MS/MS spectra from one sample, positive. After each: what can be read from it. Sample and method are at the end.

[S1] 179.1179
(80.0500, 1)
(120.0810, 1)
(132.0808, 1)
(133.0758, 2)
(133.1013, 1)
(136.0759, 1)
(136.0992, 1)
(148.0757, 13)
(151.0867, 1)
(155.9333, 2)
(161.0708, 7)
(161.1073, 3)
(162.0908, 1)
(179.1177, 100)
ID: Composition C10H15N2O+; not identified further. RT 43 s.
Peak assignments: m/z 179.1177 precursor; m/z 162.0908 C10H12NO+ (loss of NH3); m/z 161.1073 C10H13N2+ (loss of H2O); m/z 151.0867 C8H11N2O+ (loss of C2H4); m/z 148.0757 C9H10NO+ (loss of CH5N); m/z 136.0759 C8H10NO+ (loss of C2H5N); m/z 133.0758 C8H9N2+ (loss of C2H6O); m/z 132.0808 C9H10N+ (loss of CH5NO); m/z 120.0810 C8H10N+ (loss of C2H5NO); m/z 80.0500 C5H6N+ (loss of C5H9NO)

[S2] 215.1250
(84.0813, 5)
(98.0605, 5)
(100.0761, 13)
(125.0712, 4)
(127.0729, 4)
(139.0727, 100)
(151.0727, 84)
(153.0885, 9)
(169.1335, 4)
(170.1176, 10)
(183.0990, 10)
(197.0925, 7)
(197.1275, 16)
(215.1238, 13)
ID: Ion C7H15N6O2+, likely [M+H]+ of C7H14N6O2; structure open. RT 48 s.
Possible structures for C7H14N6O2 [M+H]+ (probability): 0.30 2-N,2-N-bis(methoxymethyl)-1,3,5-triazine-2,4,6-triamine, COCN(COC)c1nc(N)nc(N)n1; 0.30 2-N,4-N-bis(methoxymethyl)-1,3,5-triazine-2,4,6-triamine, COCNc1nc(N)nc(NCOC)n1; 0.40 other
Peak assignments: m/z 215.1238 precursor; m/z 183.0990 C6H11N6O+ (loss of CH4O)

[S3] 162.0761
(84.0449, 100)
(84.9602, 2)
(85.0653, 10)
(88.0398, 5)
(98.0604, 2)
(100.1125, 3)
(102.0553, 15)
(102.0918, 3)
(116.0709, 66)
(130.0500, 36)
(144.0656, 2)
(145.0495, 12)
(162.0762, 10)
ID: Ion C6H12NO4+, likely [M+H]+ of C6H11NO4; structure open. RT 49 s.
Peak assignments: m/z 162.0762 precursor; m/z 145.0495 C6H9O4+ (loss of NH3); m/z 130.0500 C5H8NO3+ (loss of CH4O); m/z 116.0709 C5H10NO2+ (loss of CH2O2); m/z 102.0553 C4H8NO2+ (loss of C2H4O2); m/z 88.0398 C3H6NO2+ (loss of C3H6O2); m/z 85.0653 C5H9O+ (loss of CH3NO3); m/z 84.0449 C4H6NO+ (loss of C2H6O3)

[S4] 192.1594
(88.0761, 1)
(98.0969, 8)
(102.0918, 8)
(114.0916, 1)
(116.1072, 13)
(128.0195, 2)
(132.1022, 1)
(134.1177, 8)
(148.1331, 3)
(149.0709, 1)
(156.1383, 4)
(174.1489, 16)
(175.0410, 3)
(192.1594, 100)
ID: Ion C9H22NO3+, likely [M+H]+ of C9H21NO3; structure open. RT 53 s.
Peak assignments: m/z 192.1594 precursor; m/z 174.1489 C9H20NO2+ (loss of H2O); m/z 156.1383 C9H18NO+ (loss of 2 H2O); m/z 148.1331 C7H18NO2+ (loss of C2H4O); m/z 134.1177 C6H16NO2+ (loss of C3H6O); m/z 132.1022 C6H14NO2+ (loss of C3H8O); m/z 116.1072 C6H14NO+ (loss of C3H8O2); m/z 114.0916 C6H12NO+ (loss of C3H10O2); m/z 102.0918 C5H12NO+ (loss of C4H10O2); m/z 98.0969 C6H12N+ (loss of C3H10O3); m/z 88.0761 C4H10NO+

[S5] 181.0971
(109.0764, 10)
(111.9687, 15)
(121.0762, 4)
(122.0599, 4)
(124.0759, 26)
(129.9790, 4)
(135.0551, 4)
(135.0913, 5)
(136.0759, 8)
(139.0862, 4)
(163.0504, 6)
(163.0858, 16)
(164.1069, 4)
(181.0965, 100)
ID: Composition C9H13N2O2+; not identified further. RT 54 s.
Peak assignments: m/z 181.0965 precursor; m/z 163.0858 C9H11N2O+ (loss of H2O); m/z 139.0862 C7H11N2O+ (loss of C2H2O); m/z 136.0759 C8H10NO+ (loss of CH3NO); m/z 135.0913 C8H11N2+ (loss of CH2O2); m/z 135.0551 C7H7N2O+ (loss of C2H6O); m/z 124.0759 C7H10NO+ (loss of C2H3NO); m/z 122.0599 C7H8NO+ (loss of C2H5NO); m/z 121.0762 C7H9N2+ (loss of C2H4O2); m/z 109.0764 C6H9N2+ (loss of C3H4O2)

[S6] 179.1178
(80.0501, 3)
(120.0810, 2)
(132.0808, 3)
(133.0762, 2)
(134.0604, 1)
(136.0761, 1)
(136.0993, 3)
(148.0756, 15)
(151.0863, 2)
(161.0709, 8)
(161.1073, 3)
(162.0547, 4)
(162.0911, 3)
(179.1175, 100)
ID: Composition C10H15N2O+; not identified further. RT 58 s.
Peak assignments: m/z 179.1175 precursor; m/z 162.0911 C10H12NO+ (loss of NH3); m/z 161.1073 C10H13N2+ (loss of H2O); m/z 151.0863 C8H11N2O+ (loss of C2H4); m/z 148.0756 C9H10NO+ (loss of CH5N); m/z 136.0993 C8H12N2+•; m/z 136.0761 C8H10NO+ (loss of C2H5N); m/z 134.0604 C8H8NO+ (loss of C2H7N); m/z 133.0762 C8H9N2+ (loss of C2H6O); m/z 132.0808 C9H10N+ (loss of CH5NO); m/z 120.0810 C8H10N+ (loss of C2H5NO); m/z 80.0501 C5H6N+ (loss of C5H9NO)

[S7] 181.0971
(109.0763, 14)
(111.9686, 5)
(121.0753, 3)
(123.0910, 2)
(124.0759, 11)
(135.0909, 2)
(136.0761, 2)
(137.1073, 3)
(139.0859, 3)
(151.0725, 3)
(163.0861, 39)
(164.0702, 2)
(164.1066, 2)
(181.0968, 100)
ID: Composition C9H13N2O2+; not identified further. RT 60 s.
Peak assignments: m/z 181.0968 precursor; m/z 164.0702 C9H10NO2+ (loss of NH3); m/z 163.0861 C9H11N2O+ (loss of H2O); m/z 139.0859 C7H11N2O+ (loss of C2H2O); m/z 137.1073 C8H13N2+ (loss of CO2); m/z 136.0761 C8H10NO+ (loss of CH3NO); m/z 135.0909 C8H11N2+ (loss of CH2O2); m/z 124.0759 C7H10NO+ (loss of C2H3NO); m/z 123.0910 C7H11N2+ (loss of C2H2O2); m/z 121.0753 C7H9N2+ (loss of C2H4O2); m/z 109.0763 C6H9N2+ (loss of C3H4O2)

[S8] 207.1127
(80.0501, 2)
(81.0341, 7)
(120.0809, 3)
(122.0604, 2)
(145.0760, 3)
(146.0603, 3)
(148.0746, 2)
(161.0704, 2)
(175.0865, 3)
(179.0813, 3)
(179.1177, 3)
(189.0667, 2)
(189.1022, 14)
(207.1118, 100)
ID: Composition C11H15N2O2+; not identified further. RT 64 s.
Peak assignments: m/z 207.1118 precursor; m/z 189.1022 C11H13N2O+ (loss of H2O); m/z 179.1177 C10H15N2O+ (loss of CO); m/z 179.0813 C9H11N2O2+ (loss of C2H4); m/z 175.0865 C10H11N2O+ (loss of CH4O); m/z 161.0704 C9H9N2O+ (loss of C2H6O); m/z 146.0603 C9H8NO+ (loss of C2H7NO); m/z 145.0760 C9H9N2+ (loss of C2H6O2); m/z 122.0604 C7H8NO+ (loss of C4H7NO); m/z 120.0809 C8H10N+ (loss of C3H5NO2); m/z 81.0341 C5H5O+; m/z 80.0501 C5H6N+

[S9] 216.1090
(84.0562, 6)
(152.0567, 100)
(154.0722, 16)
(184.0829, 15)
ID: Ion C7H14N5O3+, likely [M+H]+ of C7H13N5O3; structure open. RT 65 s.
Possible structures for C7H13N5O3 [M+H]+ (probability): 0.14 COCNc1nc(O)nc(NCOC)n1 (in silico); 0.86 other
Peak assignments: m/z 184.0829 C6H10N5O2+ (loss of CH4O); m/z 154.0722 C5H8N5O+ (loss of C2H6O2); m/z 152.0567 C5H6N5O+ (loss of C2H8O2); m/z 84.0562 C3H6N3+

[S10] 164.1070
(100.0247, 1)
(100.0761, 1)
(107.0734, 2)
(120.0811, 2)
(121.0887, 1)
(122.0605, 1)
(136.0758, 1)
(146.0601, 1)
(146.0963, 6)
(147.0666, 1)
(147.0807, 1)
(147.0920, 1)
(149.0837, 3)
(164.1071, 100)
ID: Ion C10H14NO+, likely [M+H]+ of C10H13NO; structure open. RT 65 s.
Peak assignments: m/z 164.1071 precursor; m/z 149.0837 C9H11NO+•; m/z 147.0807 C10H11O+ (loss of NH3); m/z 146.0963 C10H12N+ (loss of H2O); m/z 136.0758 C8H10NO+ (loss of C2H4); m/z 122.0605 C7H8NO+ (loss of C3H6); m/z 121.0887 C8H11N+•; m/z 120.0811 C8H10N+ (loss of C2H4O); m/z 107.0734 C7H9N+•; m/z 100.0761 C5H10NO+ (loss of C5H4)

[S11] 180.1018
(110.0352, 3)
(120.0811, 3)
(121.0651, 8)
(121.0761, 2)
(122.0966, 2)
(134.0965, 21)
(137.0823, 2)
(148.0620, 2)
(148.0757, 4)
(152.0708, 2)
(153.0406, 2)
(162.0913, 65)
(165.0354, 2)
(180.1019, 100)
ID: Ion C10H14NO2+, likely [M+H]+ of C10H13NO2; structure open. RT 66 s.
Possible structures for C10H13NO2 [M+H]+ (probability): 0.10 fusaric acid, CCCCc1ccc(C(=O)O)nc1; 0.04 3-(5-ethyl-2-pyridinyl)propanoic acid, CCc1ccc(CCC(=O)O)nc1; 0.86 other
Peak assignments: m/z 180.1019 precursor; m/z 162.0913 C10H12NO+ (loss of H2O); m/z 148.0757 C9H10NO+ (loss of CH4O); m/z 134.0965 C9H12N+ (loss of CH2O2); m/z 121.0651 C8H9O+ (loss of C2H5NO); m/z 120.0811 C8H10N+ (loss of C2H4O2)

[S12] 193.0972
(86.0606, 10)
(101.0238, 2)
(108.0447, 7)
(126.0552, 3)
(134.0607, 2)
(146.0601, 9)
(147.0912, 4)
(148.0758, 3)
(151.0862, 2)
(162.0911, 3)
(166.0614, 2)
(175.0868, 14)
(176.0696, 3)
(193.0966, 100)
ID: Composition C10H13N2O2+; not identified further. RT 68 s.
Peak assignments: m/z 193.0966 precursor; m/z 175.0868 C10H11N2O+ (loss of H2O); m/z 151.0862 C8H11N2O+ (loss of C2H2O); m/z 148.0758 C9H10NO+ (loss of CH3NO); m/z 147.0912 C9H11N2+ (loss of CH2O2); m/z 146.0601 C9H8NO+ (loss of CH5NO); m/z 134.0607 C8H8NO+ (loss of C2H5NO); m/z 126.0552 C6H8NO2+ (loss of C4H5N); m/z 108.0447 C6H6NO+ (loss of C4H7NO); m/z 86.0606 C4H8NO+

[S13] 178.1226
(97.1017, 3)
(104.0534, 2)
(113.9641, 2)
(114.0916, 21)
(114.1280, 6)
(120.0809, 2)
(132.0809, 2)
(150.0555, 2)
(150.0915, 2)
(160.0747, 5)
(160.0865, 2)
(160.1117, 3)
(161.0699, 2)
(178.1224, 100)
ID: Composition C11H16NO+; not identified further. RT 71 s.
Peak assignments: m/z 178.1224 precursor; m/z 160.1117 C11H14N+ (loss of H2O); m/z 150.0915 C9H12NO+ (loss of C2H4); m/z 132.0809 C9H10N+ (loss of C2H6O); m/z 120.0809 C8H10N+ (loss of C3H6O); m/z 114.0916 C6H12NO+ (loss of C5H4); m/z 97.1017 C7H13+ (loss of C4H3NO)

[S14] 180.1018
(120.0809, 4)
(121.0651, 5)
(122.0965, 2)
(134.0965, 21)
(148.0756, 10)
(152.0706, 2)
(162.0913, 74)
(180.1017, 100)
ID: Ion C10H14NO2+, likely [M+H]+ of C10H13NO2; structure open. RT 72 s.
Possible structures for C10H13NO2 [M+H]+ (probability): 0.10 fusaric acid, CCCCc1ccc(C(=O)O)nc1; 0.04 3-(5-ethyl-2-pyridinyl)propanoic acid, CCc1ccc(CCC(=O)O)nc1; 0.86 other
Peak assignments: m/z 180.1017 precursor; m/z 162.0913 C10H12NO+ (loss of H2O); m/z 148.0756 C9H10NO+ (loss of CH4O); m/z 134.0965 C9H12N+ (loss of CH2O2); m/z 121.0651 C8H9O+ (loss of C2H5NO); m/z 120.0809 C8H10N+ (loss of C2H4O2)

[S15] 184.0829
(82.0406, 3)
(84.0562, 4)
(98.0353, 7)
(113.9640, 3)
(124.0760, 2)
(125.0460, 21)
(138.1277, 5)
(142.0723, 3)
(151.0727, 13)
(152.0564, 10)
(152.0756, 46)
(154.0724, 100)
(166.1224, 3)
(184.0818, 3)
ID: Composition C6H10N5O2+; not identified further. Possibly formed in the source. RT 73 s.
Peak assignments: m/z 184.0818 precursor; m/z 154.0724 C5H8N5O+ (loss of CH2O); m/z 152.0564 C5H6N5O+ (loss of CH4O); m/z 125.0460 C4H5N4O+ (loss of C2H5NO); m/z 98.0353 C3H4N3O+ (loss of C3H6N2O)

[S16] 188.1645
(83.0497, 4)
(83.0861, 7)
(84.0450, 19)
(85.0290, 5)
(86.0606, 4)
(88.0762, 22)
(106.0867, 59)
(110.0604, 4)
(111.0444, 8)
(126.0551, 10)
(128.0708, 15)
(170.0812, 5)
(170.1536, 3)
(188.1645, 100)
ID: Ion C10H22NO2+, likely [M+H]+ of C10H21NO2; structure open. RT 74 s.
Possible structures for C10H21NO2 [M+H]+ (probability): 0.13 Cyclohexyldiethanolamine, OCCN(CCO)C1CCCCC1; 0.87 other
Peak assignments: m/z 188.1645 precursor; m/z 170.1536 C10H20NO+ (loss of H2O); m/z 106.0867 C4H12NO2+ (loss of C6H10); m/z 88.0762 C4H10NO+; m/z 86.0606 C4H8NO+; m/z 85.0290 C4H5O2+; m/z 84.0450 C4H6NO+; m/z 83.0861 C6H11+; m/z 83.0497 C5H7O+

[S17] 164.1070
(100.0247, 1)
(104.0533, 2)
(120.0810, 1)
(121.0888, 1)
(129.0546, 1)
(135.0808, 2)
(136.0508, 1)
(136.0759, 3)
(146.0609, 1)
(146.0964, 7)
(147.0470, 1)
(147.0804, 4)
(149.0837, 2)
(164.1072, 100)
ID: Ion C10H14NO+, likely [M+H]+ of C10H13NO; structure open. RT 75 s.
Possible structures for C10H13NO [M+H]+ (probability): 0.18 Methcathinone, CNC(C)C(=O)c1ccccc1; 0.82 other
Peak assignments: m/z 164.1072 precursor; m/z 149.0837 C9H11NO+•; m/z 147.0804 C10H11O+ (loss of NH3); m/z 146.0964 C10H12N+ (loss of H2O); m/z 136.0759 C8H10NO+ (loss of C2H4); m/z 135.0808 C9H11O+ (loss of CH3N); m/z 121.0888 C8H11N+•; m/z 120.0810 C8H10N+ (loss of C2H4O)

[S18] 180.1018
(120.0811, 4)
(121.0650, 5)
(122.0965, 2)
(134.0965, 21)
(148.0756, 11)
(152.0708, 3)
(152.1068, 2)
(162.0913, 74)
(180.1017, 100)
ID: Ion C10H14NO2+, likely [M+H]+ of C10H13NO2; structure open. RT 78 s.
Possible structures for C10H13NO2 [M+H]+ (probability): 0.10 fusaric acid, CCCCc1ccc(C(=O)O)nc1; 0.04 3-(5-ethyl-2-pyridinyl)propanoic acid, CCc1ccc(CCC(=O)O)nc1; 0.86 other
Peak assignments: m/z 180.1017 precursor; m/z 162.0913 C10H12NO+ (loss of H2O); m/z 148.0756 C9H10NO+ (loss of CH4O); m/z 134.0965 C9H12N+ (loss of CH2O2); m/z 121.0650 C8H9O+ (loss of C2H5NO); m/z 120.0811 C8H10N+ (loss of C2H4O2)

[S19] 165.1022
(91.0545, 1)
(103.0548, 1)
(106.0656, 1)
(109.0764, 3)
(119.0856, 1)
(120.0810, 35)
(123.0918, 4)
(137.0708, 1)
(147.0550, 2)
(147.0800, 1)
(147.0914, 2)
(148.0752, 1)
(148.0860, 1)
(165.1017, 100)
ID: Ion C9H13N2O+, likely [M+H]+ of C9H12N2O; structure open. RT 83 s.
Possible structures for C9H12N2O [M+H]+ (probability): 0.36 NC(=O)C(N)Cc1ccccc1; 0.64 other
Peak assignments: m/z 165.1017 precursor; m/z 147.0914 C9H11N2+ (loss of H2O); m/z 123.0918 C7H11N2+ (loss of C2H2O); m/z 120.0810 C8H10N+ (loss of CH3NO); m/z 109.0764 C6H9N2+ (loss of C3H4O)

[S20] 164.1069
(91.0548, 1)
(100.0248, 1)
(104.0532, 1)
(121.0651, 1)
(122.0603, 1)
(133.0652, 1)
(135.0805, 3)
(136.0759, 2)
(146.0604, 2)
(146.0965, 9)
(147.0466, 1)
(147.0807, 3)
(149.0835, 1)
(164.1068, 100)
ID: Ion C10H14NO+, likely [M+H]+ of C10H13NO; structure open. RT 89 s.
Possible structures for C10H13NO [M+H]+ (probability): 0.18 Methcathinone, CNC(C)C(=O)c1ccccc1; 0.82 other
Peak assignments: m/z 164.1068 precursor; m/z 147.0807 C10H11O+ (loss of NH3); m/z 146.0965 C10H12N+ (loss of H2O); m/z 136.0759 C8H10NO+ (loss of C2H4); m/z 135.0805 C9H11O+ (loss of CH3N); m/z 133.0652 C9H9O+ (loss of CH5N); m/z 122.0603 C7H8NO+ (loss of C3H6); m/z 121.0651 C8H9O+ (loss of C2H5N); m/z 91.0548 C7H7+ (loss of C3H7NO)

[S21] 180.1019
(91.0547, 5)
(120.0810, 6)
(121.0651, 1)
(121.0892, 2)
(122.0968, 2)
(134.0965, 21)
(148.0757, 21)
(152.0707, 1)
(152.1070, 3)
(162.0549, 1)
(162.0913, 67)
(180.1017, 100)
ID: Ion C10H14NO2+, likely [M+H]+ of C10H13NO2; structure open. RT 90 s.
Possible structures for C10H13NO2 [M+H]+ (probability): 0.10 fusaric acid, CCCCc1ccc(C(=O)O)nc1; 0.04 3-(5-ethyl-2-pyridinyl)propanoic acid, CCc1ccc(CCC(=O)O)nc1; 0.86 other
Peak assignments: m/z 180.1017 precursor; m/z 162.0913 C10H12NO+ (loss of H2O); m/z 152.1070 C9H14NO+ (loss of CO); m/z 148.0757 C9H10NO+ (loss of CH4O); m/z 134.0965 C9H12N+ (loss of CH2O2); m/z 120.0810 C8H10N+ (loss of C2H4O2); m/z 91.0547 C7H7+ (loss of C3H7NO2)

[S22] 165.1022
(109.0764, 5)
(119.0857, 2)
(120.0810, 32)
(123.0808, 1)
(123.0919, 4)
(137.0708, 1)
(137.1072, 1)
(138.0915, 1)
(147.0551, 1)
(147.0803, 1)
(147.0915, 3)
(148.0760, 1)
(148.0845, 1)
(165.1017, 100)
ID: Ion C9H13N2O+, likely [M+H]+ of C9H12N2O; structure open. RT 91 s.
Possible structures for C9H12N2O [M+H]+ (probability): 0.36 NC(=O)C(N)Cc1ccccc1; 0.64 other
Peak assignments: m/z 165.1017 precursor; m/z 147.0915 C9H11N2+ (loss of H2O); m/z 123.0919 C7H11N2+ (loss of C2H2O); m/z 123.0808 C8H11O+ (loss of CH2N2); m/z 120.0810 C8H10N+ (loss of CH3NO); m/z 109.0764 C6H9N2+ (loss of C3H4O)

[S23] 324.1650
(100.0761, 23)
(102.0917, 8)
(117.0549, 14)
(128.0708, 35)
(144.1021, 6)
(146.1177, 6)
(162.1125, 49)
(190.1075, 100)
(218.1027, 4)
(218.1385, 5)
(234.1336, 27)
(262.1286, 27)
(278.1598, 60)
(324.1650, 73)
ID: Composition C13H26NO8+; not identified further. Class: Carboxylic acids and derivatives. RT 91 s.
Peak assignments: m/z 324.1650 precursor; m/z 278.1598 C12H24NO6+ (loss of CH2O2); m/z 262.1286 C11H20NO6+ (loss of C2H6O2); m/z 234.1336 C10H20NO5+ (loss of C3H6O3); m/z 218.1385 C10H20NO4+; m/z 190.1075 C8H16NO4+; m/z 162.1125 C7H16NO3+; m/z 146.1177 C7H16NO2+; m/z 144.1021 C7H14NO2+; m/z 128.0708 C6H10NO2+; m/z 117.0549 C5H9O3+; m/z 102.0917 C5H12NO+; m/z 100.0761 C5H10NO+

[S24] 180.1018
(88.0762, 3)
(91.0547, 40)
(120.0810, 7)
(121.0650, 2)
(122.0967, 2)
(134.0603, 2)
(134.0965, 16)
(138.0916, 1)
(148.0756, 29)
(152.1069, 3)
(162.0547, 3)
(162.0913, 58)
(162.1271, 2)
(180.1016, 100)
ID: Ion C10H14NO2+, likely [M+H]+ of C10H13NO2; structure open. RT 96 s.
Peak assignments: m/z 180.1016 precursor; m/z 162.0913 C10H12NO+ (loss of H2O); m/z 152.1069 C9H14NO+ (loss of CO); m/z 148.0756 C9H10NO+ (loss of CH4O); m/z 134.0965 C9H12N+ (loss of CH2O2); m/z 120.0810 C8H10N+ (loss of C2H4O2); m/z 91.0547 C7H7+ (loss of C3H7NO2); m/z 88.0762 C4H10NO+ (loss of C6H4O)

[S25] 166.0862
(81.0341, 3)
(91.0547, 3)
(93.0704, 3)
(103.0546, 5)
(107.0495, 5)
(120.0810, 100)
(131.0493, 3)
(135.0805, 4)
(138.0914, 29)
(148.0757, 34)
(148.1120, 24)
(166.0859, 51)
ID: Composition C9H12NO2+; not identified further. Class: Carboxylic acids and derivatives. RT 100 s.
Possible structures for C9H11NO2 [M+H]+ (probability): 0.30 Phenylalanine, NC(Cc1ccccc1)C(=O)O; 0.70 other
Peak assignments: m/z 166.0859 precursor; m/z 148.0757 C9H10NO+ (loss of H2O); m/z 138.0914 C8H12NO+ (loss of CO); m/z 120.0810 C8H10N+ (loss of CH2O2); m/z 107.0495 C7H7O+ (loss of C2H5NO); m/z 103.0546 C8H7+ (loss of CH5NO2)

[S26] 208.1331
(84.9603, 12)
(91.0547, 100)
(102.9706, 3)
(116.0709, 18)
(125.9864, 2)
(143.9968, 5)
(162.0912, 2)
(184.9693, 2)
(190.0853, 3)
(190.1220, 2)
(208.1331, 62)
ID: Composition C12H18NO2+; not identified further. RT 102 s.
Peak assignments: m/z 208.1331 precursor; m/z 116.0709 C5H10NO2+ (loss of C7H8); m/z 91.0547 C7H7+

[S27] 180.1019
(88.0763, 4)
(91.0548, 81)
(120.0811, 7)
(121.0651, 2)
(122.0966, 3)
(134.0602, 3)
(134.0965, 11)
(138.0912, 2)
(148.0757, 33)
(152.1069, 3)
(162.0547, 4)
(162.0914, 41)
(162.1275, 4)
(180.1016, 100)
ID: Ion C10H14NO2+, likely [M+H]+ of C10H13NO2; structure open. RT 102 s.
Possible structures for C10H13NO2 [M+H]+ (probability): 0.34 2-(benzylamino)propanoic acid, CC(NCc1ccccc1)C(=O)O; 0.66 other
Peak assignments: m/z 180.1016 precursor; m/z 162.0914 C10H12NO+ (loss of H2O); m/z 148.0757 C9H10NO+ (loss of CH4O); m/z 134.0965 C9H12N+ (loss of CH2O2); m/z 120.0811 C8H10N+ (loss of C2H4O2); m/z 91.0548 C7H7+ (loss of C3H7NO2); m/z 88.0763 C4H10NO+ (loss of C6H4O)

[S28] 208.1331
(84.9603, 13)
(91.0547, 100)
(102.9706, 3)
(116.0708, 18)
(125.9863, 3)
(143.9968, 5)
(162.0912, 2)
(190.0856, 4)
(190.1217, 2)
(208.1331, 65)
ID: Composition C12H18NO2+; not identified further. RT 108 s.
Peak assignments: m/z 208.1331 precursor; m/z 116.0708 C5H10NO2+ (loss of C7H8); m/z 91.0547 C7H7+

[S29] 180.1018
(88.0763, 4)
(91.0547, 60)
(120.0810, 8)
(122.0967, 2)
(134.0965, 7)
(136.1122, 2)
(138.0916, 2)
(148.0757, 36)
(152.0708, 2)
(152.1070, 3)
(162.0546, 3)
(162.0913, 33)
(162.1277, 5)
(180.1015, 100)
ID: Ion C10H14NO2+, likely [M+H]+ of C10H13NO2; structure open. RT 109 s.
Peak assignments: m/z 180.1015 precursor; m/z 162.0913 C10H12NO+ (loss of H2O); m/z 152.1070 C9H14NO+ (loss of CO); m/z 148.0757 C9H10NO+ (loss of CH4O); m/z 134.0965 C9H12N+ (loss of CH2O2); m/z 120.0810 C8H10N+ (loss of C2H4O2); m/z 91.0547 C7H7+ (loss of C3H7NO2); m/z 88.0763 C4H10NO+ (loss of C6H4O)

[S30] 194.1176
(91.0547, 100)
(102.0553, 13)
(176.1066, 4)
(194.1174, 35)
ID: Composition C11H16NO2+; not identified further. RT 113 s.
Peak assignments: m/z 194.1174 precursor; m/z 102.0553 C4H8NO2+ (loss of C7H8); m/z 91.0547 C7H7+

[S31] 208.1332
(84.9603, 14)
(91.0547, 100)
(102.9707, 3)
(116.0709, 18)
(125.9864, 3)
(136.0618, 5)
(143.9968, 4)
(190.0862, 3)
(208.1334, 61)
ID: Composition C12H18NO2+; not identified further. RT 114 s.
Peak assignments: m/z 208.1334 precursor; m/z 116.0709 C5H10NO2+ (loss of C7H8); m/z 91.0547 C7H7+

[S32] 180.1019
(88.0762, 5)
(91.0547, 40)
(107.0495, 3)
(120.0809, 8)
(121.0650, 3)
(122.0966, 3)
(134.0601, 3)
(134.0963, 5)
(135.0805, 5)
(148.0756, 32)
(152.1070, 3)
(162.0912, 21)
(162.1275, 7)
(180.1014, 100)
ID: Composition C10H14NO2+; not identified further. RT 116 s.
Peak assignments: m/z 180.1014 precursor; m/z 162.0912 C10H12NO+ (loss of H2O); m/z 152.1070 C9H14NO+ (loss of CO); m/z 148.0756 C9H10NO+ (loss of CH4O); m/z 135.0805 C9H11O+ (loss of CH3NO); m/z 134.0963 C9H12N+ (loss of CH2O2); m/z 134.0601 C8H8NO+ (loss of C2H6O); m/z 122.0966 C8H12N+ (loss of C2H2O2); m/z 121.0650 C8H9O+ (loss of C2H5NO); m/z 120.0809 C8H10N+ (loss of C2H4O2); m/z 107.0495 C7H7O+ (loss of C3H7NO); m/z 91.0547 C7H7+ (loss of C3H7NO2); m/z 88.0762 C4H10NO+ (loss of C6H4O)

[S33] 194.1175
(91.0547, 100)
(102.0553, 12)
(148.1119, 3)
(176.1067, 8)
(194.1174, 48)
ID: Composition C11H16NO2+; not identified further. RT 119 s.
Peak assignments: m/z 194.1174 precursor; m/z 176.1067 C11H14NO+ (loss of H2O); m/z 102.0553 C4H8NO2+ (loss of C7H8); m/z 91.0547 C7H7+

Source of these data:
Source given for the study: environmental samples
Mass spectrometer: Q Exactive
Preparation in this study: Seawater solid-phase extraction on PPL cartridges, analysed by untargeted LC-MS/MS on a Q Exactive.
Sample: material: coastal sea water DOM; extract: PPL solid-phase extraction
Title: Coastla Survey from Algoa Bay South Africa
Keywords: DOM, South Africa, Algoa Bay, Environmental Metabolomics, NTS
